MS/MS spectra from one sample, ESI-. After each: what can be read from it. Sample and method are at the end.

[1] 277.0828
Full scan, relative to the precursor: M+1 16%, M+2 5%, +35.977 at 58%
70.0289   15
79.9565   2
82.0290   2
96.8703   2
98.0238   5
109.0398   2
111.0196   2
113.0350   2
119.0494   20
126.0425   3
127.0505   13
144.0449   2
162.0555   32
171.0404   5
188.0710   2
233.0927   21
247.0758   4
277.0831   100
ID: Ion C13H13N2O5-, likely [M-H]- of C13H14N2O5; structure open. Likely class: Carboxylic acids and derivatives. (p = 0.91). Eluted at 2.2 min. CE 57.
Annotated peaks: m/z 70.0289 C3H4NO-; m/z 82.0290 C4H4NO- (loss of C9H9NO4); m/z 98.0238 C4H4NO2- (loss of C9H9NO3); m/z 109.0398 C5H5N2O- (loss of C8H8O4); m/z 111.0196 C4H3N2O2- (loss of C9H10O3); m/z 113.0350 C4H5N2O2- (loss of C9H8O3); m/z 119.0494 C8H7O- (loss of C5H6N2O4); m/z 127.0505 C5H7N2O2- (loss of C8H6O3); m/z 144.0449 C9H6NO- (loss of C4H7NO4); m/z 162.0555 C9H8NO2- (loss of C4H5NO3); m/z 171.0404 C6H7N2O4- (loss of C7H6O); m/z 188.0710 C11H10NO2- (loss of C2H3NO3); m/z 233.0927 C12H13N2O3- (loss of CO2); m/z 277.0831 precursor
Ranked candidates for C13H14N2O5 [M-H]-: 0.18 O=C(O)CC1NC(=O)C(Cc2ccc(O)cc2)NC1=O (in silico); 0.82 none of these

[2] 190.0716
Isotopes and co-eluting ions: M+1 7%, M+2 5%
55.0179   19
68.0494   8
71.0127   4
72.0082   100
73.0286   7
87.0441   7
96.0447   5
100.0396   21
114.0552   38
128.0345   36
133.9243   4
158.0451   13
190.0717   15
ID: Ion C7H12NO5-, likely [M-H]- of C7H13NO5; structure open. Likely class: Carboxylic acids and derivatives. (p = 0.99). Eluted at 2.2 min. CE 57.
Annotated peaks: m/z 55.0179 C3H3O- (loss of C4H9NO4); m/z 68.0494 C4H6N- (loss of C3H6O5); m/z 71.0127 C3H3O2- (loss of C4H9NO3); m/z 72.0082 C2H2NO2- (loss of C5H10O3); m/z 73.0286 C3H5O2- (loss of C4H7NO3); m/z 87.0441 C4H7O2- (loss of C3H5NO3); m/z 96.0447 C5H6NO- (loss of C2H6O4); m/z 100.0396 C4H6NO2- (loss of C3H6O3); m/z 114.0552 C5H8NO2- (loss of C2H4O3); m/z 128.0345 C5H6NO3- (loss of C2H6O2); m/z 158.0451 C6H8NO4- (loss of CH4O); m/z 190.0717 precursor
Ranked candidates for C7H13NO5 [M-H]-: 0.07 COC(=O)C(C)NC(CO)C(=O)O (in silico); 0.03 COC(=O)C(CO)NC(C)C(=O)O (in silico); 0.90 none of these

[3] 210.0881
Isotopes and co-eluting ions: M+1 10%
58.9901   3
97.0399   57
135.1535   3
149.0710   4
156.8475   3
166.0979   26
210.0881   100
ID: Ion C9H12N3O3-, likely [M-H]- of C9H13N3O3; structure open. (p = 0.98). Eluted at 2.2 min. CE 57.
Annotated peaks: m/z 97.0399 C4H5N2O- (loss of C5H7NO2); m/z 149.0710 C8H9N2O- (loss of CH3NO2); m/z 166.0979 C8H12N3O- (loss of CO2); m/z 210.0881 precursor

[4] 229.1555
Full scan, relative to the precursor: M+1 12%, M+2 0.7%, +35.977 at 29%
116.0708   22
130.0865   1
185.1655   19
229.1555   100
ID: Ion C11H21N2O3-, likely [M-H]- of C11H22N2O3; structure open. Likely class: Carboxylic acids and derivatives. (p = 1.00). Eluted at 2.2 min. CE 57.
Annotated peaks: m/z 116.0708 C5H10NO2- (loss of C6H11NO); m/z 130.0865 C6H12NO2- (loss of C5H9NO); m/z 185.1655 C10H21N2O- (loss of CO2); m/z 229.1555 precursor
Ranked candidates for C11H22N2O3 [M-H]-: 0.27 Leucylvaline, CC(C)CC(N)C(=O)NC(C(=O)O)C(C)C; 0.12 H-Ile-Val-OH, CCC(C)C(N)C(=O)NC(C(=O)O)C(C)C; 0.61 none of these

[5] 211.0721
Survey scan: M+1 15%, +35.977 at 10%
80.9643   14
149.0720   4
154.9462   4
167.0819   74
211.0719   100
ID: Ion C9H11N2O4-, likely [M-H]- of C9H12N2O4; structure open. (p = 0.98). Eluted at 2.3 min. CE 57.
Annotated peaks: m/z 149.0720 C8H9N2O- (loss of CH2O3); m/z 167.0819 C8H11N2O2- (loss of CO2); m/z 211.0719 precursor

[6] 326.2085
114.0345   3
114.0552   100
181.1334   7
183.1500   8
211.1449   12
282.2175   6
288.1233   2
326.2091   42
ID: Ion C16H28N3O4-, likely [M-H]- of C16H29N3O4; structure open. (p = 0.99). Eluted at 2.3 min. CE 57.
Annotated peaks: m/z 114.0552 C5H8NO2-; m/z 181.1334 C10H17N2O- (loss of C6H11NO3); m/z 183.1500 C10H19N2O- (loss of C6H9NO3); m/z 211.1449 C11H19N2O2- (loss of C5H9NO2); m/z 282.2175 C15H28N3O2- (loss of CO2); m/z 326.2091 precursor

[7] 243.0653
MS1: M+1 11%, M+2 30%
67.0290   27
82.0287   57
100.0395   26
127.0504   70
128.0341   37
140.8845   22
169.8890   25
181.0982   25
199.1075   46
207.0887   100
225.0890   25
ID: Ion C9H12ClN4O2-, likely [M+Cl]- of C9H12N4O2; structure open. This ion alone may not settle the call. (p = 0.93). Eluted at 2.3 min. CE 57.
Annotated peaks: m/z 67.0290 C3H3N2- (loss of C6H9ClN2O2); m/z 82.0287 C4H4NO- (loss of C5H8ClN3O); m/z 100.0395 C4H6NO2- (loss of C5H6ClN3); m/z 127.0504 C5H7N2O2- (loss of C4H5ClN2); m/z 207.0887 C9H11N4O2- (loss of HCl)

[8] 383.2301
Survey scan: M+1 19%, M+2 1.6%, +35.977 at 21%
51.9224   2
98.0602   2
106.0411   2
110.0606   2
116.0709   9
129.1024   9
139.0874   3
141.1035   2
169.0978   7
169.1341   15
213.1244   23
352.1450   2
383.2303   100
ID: Ion formula C18H31N4O5-; adduct and structure open. (p = 0.99). Eluted at 2.3 min. CE 57.
Annotated peaks: m/z 98.0602 C5H8NO-; m/z 106.0411 C5H4N3-; m/z 110.0606 C6H8NO-; m/z 116.0709 C5H10NO2-; m/z 129.1024 C6H13N2O-; m/z 139.0874 C7H11N2O-; m/z 141.1035 C7H13N2O-; m/z 169.0978 C8H13N2O2-; m/z 169.1341 C9H17N2O-; m/z 213.1244 C10H17N2O3- (loss of C8H14N2O2); m/z 383.2303 precursor

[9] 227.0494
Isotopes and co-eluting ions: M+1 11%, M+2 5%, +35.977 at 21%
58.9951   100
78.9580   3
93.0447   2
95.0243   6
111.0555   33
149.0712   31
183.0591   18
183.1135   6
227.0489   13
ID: Ion C9H11N2O3S-, likely [M-H]- of C9H12N2O3S; structure open. (p = 0.98). Eluted at 2.3 min. CE 57.
Annotated peaks: m/z 58.9951 C2H3S- (loss of C7H8N2O3); m/z 95.0243 C4H3N2O- (loss of C5H8O2S); m/z 111.0555 C5H7N2O- (loss of C4H4O2S); m/z 149.0712 C8H9N2O- (loss of CH2O2S); m/z 183.0591 C8H11N2OS- (loss of CO2); m/z 227.0489 precursor

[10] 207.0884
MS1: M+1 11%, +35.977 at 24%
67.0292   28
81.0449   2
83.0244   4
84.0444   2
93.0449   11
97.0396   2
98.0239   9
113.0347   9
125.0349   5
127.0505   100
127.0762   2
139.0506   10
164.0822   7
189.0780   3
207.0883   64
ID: Ion C9H11N4O2-, likely [M-H]- of C9H12N4O2; structure open. (p = 0.99). Eluted at 2.3 min. CE 57.
Annotated peaks: m/z 67.0292 C3H3N2- (loss of C6H8N2O2); m/z 93.0449 C5H5N2- (loss of C4H6N2O2); m/z 98.0239 C4H4NO2- (loss of C5H7N3); m/z 113.0347 C4H5N2O2- (loss of C5H6N2); m/z 125.0349 C5H5N2O2- (loss of C4H6N2); m/z 127.0505 C5H7N2O2- (loss of C4H4N2); m/z 139.0506 C6H7N2O2- (loss of C3H4N2); m/z 164.0822 C8H10N3O- (loss of HNCO); m/z 207.0883 precursor
Ranked candidates for C9H12N4O2 [M-H]-: 0.15 3-(1H-imidazol-5-ylmethyl)-6-methylpiperazine-2,5-dione, CC1NC(=O)C(Cc2cnc[nH]2)NC1=O (in silico); 0.85 none of these

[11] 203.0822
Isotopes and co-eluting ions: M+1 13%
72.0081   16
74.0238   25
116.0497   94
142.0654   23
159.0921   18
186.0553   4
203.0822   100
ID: [M-H]-, C11H12N2O2, NC(Cc1c[nH]c2ccccc12)C(=O)O, Tryptophan [level 2]. Eluted at 2.3 min. CE 57.
Annotated peaks: m/z 72.0081 C2H2NO2- (loss of C9H9N); m/z 74.0238 C2H4NO2- glycinate; m/z 116.0497 C8H6N- from *c1c[nH]c2ccccc12; m/z 142.0654 C10H8N- (loss of CH3NO2); m/z 159.0921 C10H11N2- (loss of CO2); m/z 186.0553 C11H8NO2- (loss of NH3); m/z 203.0822 precursor

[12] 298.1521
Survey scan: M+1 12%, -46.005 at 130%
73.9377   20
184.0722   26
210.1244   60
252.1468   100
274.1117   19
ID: Ion formula C12H20N5O4-; adduct and structure open. Likely class: Carboxylic acids and derivatives. This ion alone may not settle the call. (p = 0.98). Eluted at 2.3 min. CE 57.
Annotated peaks: m/z 184.0722 C7H10N3O3- (loss of C5H10N2O); m/z 210.1244 C10H16N3O2- (loss of C2H4N2O2); m/z 252.1468 C11H18N5O2- (loss of CH2O2)

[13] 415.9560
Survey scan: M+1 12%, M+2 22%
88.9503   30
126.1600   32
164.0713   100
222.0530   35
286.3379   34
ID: No confident match or formula. Eluted at 2.3 min. CE 57.

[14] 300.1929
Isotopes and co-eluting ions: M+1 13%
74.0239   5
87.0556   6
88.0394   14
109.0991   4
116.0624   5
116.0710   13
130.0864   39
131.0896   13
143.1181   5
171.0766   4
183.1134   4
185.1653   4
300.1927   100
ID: Ion C14H26N3O4-, likely [M-H]- of C14H27N3O4; structure open. (p = 0.98). Eluted at 2.3 min. CE 57.
Annotated peaks: m/z 74.0239 C2H4NO2-; m/z 87.0556 C3H7N2O-; m/z 88.0394 C3H6NO2-; m/z 116.0710 C5H10NO2- (loss of C9H16N2O2); m/z 130.0864 C6H12NO2- (loss of C8H14N2O2); m/z 143.1181 C7H15N2O- (loss of C7H11NO3); m/z 171.0766 C7H11N2O3- (loss of C7H15NO); m/z 183.1134 C9H15N2O2- (loss of C5H11NO2); m/z 185.1653 C10H21N2O- (loss of C4H5NO3); m/z 300.1927 precursor
Ranked candidates for C14H27N3O4 [M-H]-: 0.10 Ala-Val-Ile, CCC(C)C(NC(=O)C(NC(=O)C(C)N)C(C)C)C(=O)O; 0.08 Ala-Val-Leu, CC(C)CC(NC(=O)C(NC(=O)C(C)N)C(C)C)C(=O)O; 0.82 none of these

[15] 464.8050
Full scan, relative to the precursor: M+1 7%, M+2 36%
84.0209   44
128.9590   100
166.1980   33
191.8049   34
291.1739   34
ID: No annotation. Eluted at 2.3 min. CE 57.

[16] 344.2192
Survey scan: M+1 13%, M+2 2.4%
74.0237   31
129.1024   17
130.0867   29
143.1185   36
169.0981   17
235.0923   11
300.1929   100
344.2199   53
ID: Ion C16H30N3O5-, likely [M-H]- of C16H31N3O5; structure open. (p = 0.98). Eluted at 2.4 min. CE 57.
Annotated peaks: m/z 74.0237 C2H4NO2-; m/z 129.1024 C6H13N2O-; m/z 130.0867 C6H12NO2-; m/z 143.1185 C7H15N2O-; m/z 169.0981 C8H13N2O2- (loss of C8H17NO3); m/z 300.1929 C14H26N3O4- (loss of C2H4O); m/z 344.2199 precursor
Ranked candidates for C16H31N3O5 [M-H]-: 0.08 Ile-Ile-Thr, CCC(C)C(N)C(=O)NC(C(=O)NC(C(=O)O)C(C)O)C(C)CC; 0.05 Ile-Leu-Thr, CCC(C)C(N)C(=O)NC(CC(C)C)C(=O)NC(C(=O)O)C(C)O; 0.05 Leu-Leu-Thr, CC(C)CC(N)C(=O)NC(CC(C)C)C(=O)NC(C(=O)O)C(C)O; 0.05 Leu-Ile-Thr, CCC(C)C(NC(=O)C(N)CC(C)C)C(=O)NC(C(=O)O)C(C)O; 0.77 none of these

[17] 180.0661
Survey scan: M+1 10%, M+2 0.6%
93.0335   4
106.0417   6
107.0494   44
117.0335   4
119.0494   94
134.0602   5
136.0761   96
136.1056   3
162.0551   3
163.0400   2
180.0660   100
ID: Ion C9H10NO3-, likely [M-H]- of C9H11NO3; structure open. (p = 0.90). Eluted at 2.4 min. CE 57.
Annotated peaks: m/z 93.0335 C6H5O- (loss of C3H5NO2); m/z 107.0494 C7H7O- (loss of C2H3NO2); m/z 117.0335 C8H5O- (loss of CH5NO2); m/z 119.0494 C8H7O- (loss of CH3NO2); m/z 134.0602 C8H8NO- (loss of CH2O2); m/z 136.0761 C8H10NO- (loss of CO2); m/z 180.0660 precursor

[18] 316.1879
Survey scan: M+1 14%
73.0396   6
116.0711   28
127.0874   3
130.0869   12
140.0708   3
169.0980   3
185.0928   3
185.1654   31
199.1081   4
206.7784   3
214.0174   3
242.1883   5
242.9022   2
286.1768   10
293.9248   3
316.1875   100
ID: Ion C14H26N3O5-, likely [M-H]- of C14H27N3O5; structure open. (p = 0.99). Eluted at 2.4 min. CE 57.
Annotated peaks: m/z 73.0396 C2H5N2O-; m/z 116.0711 C5H10NO2-; m/z 127.0874 C6H11N2O- (loss of C8H15NO4); m/z 130.0869 C6H12NO2- (loss of C8H14N2O3); m/z 140.0708 C7H10NO2- (loss of C7H16N2O3); m/z 169.0980 C8H13N2O2- (loss of C6H13NO3); m/z 185.0928 C8H13N2O3- (loss of C6H13NO2); m/z 185.1654 C10H21N2O- (loss of C4H5NO4); m/z 199.1081 C9H15N2O3- (loss of C5H11NO2); m/z 286.1768 C13H24N3O4- (loss of CH2O); m/z 316.1875 precursor
Ranked candidates for C14H27N3O5 [M-H]-: 0.17 Ser-Ile-Val, CCC(C)C(NC(=O)C(N)CO)C(=O)NC(C(=O)O)C(C)C; 0.16 Ser-Leu-Val, CC(C)CC(NC(=O)C(N)CO)C(=O)NC(C(=O)O)C(C)C; 0.67 none of these

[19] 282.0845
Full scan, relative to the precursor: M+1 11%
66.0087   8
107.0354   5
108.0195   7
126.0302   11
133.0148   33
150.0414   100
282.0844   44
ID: Neutral formula C10H13N5O5 ([M-H]-); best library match Guanosine, SMILES Nc1nc(=O)c2ncn(C3OC(CO)C(O)C3O)c2[nH]1. Eluted at 2.4 min. CE 57.
Annotated peaks: m/z 108.0195 C4H2N3O- (loss of C6H10N2O4); m/z 126.0302 C4H4N3O2- (loss of C6H8N2O3); m/z 150.0414 C5H4N5O- from *n1cnc2c(=O)nc(N)[nH]c21; m/z 282.0844 precursor

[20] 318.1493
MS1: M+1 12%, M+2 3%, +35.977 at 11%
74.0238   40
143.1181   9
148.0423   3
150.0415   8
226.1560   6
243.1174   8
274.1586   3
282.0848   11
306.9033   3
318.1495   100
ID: Ion C13H24N3O4S-, likely [M-H]- of C13H25N3O4S; structure open. (p = 0.99). Eluted at 2.4 min. CE 57.
Annotated peaks: m/z 74.0238 C2H4NO2-; m/z 143.1181 C7H15N2O- (loss of C6H9NO3S); m/z 148.0423 C5H10NO2S- (loss of C8H14N2O2); m/z 243.1174 C11H19N2O2S- (loss of C2H5NO2); m/z 274.1586 C12H24N3O2S- (loss of CO2); m/z 318.1495 precursor
Ranked candidates for C13H25N3O4S [M-H]-: 0.17 Met-Ile-Gly, CCC(C)C(NC(=O)C(N)CCSC)C(=O)NCC(=O)O; 0.16 Met-Leu-Gly, CSCCC(N)C(=O)NC(CC(C)C)C(=O)NCC(=O)O; 0.67 none of these

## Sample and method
MS platform: Thermo Q Exactive HF hybrid Orbitrap
Dose: 20 µM
Run type: medium control
Medium: Brain Heart Infusion
Treatment: Mepivacainehydrochloride
Material: bacterial growth medium
Sample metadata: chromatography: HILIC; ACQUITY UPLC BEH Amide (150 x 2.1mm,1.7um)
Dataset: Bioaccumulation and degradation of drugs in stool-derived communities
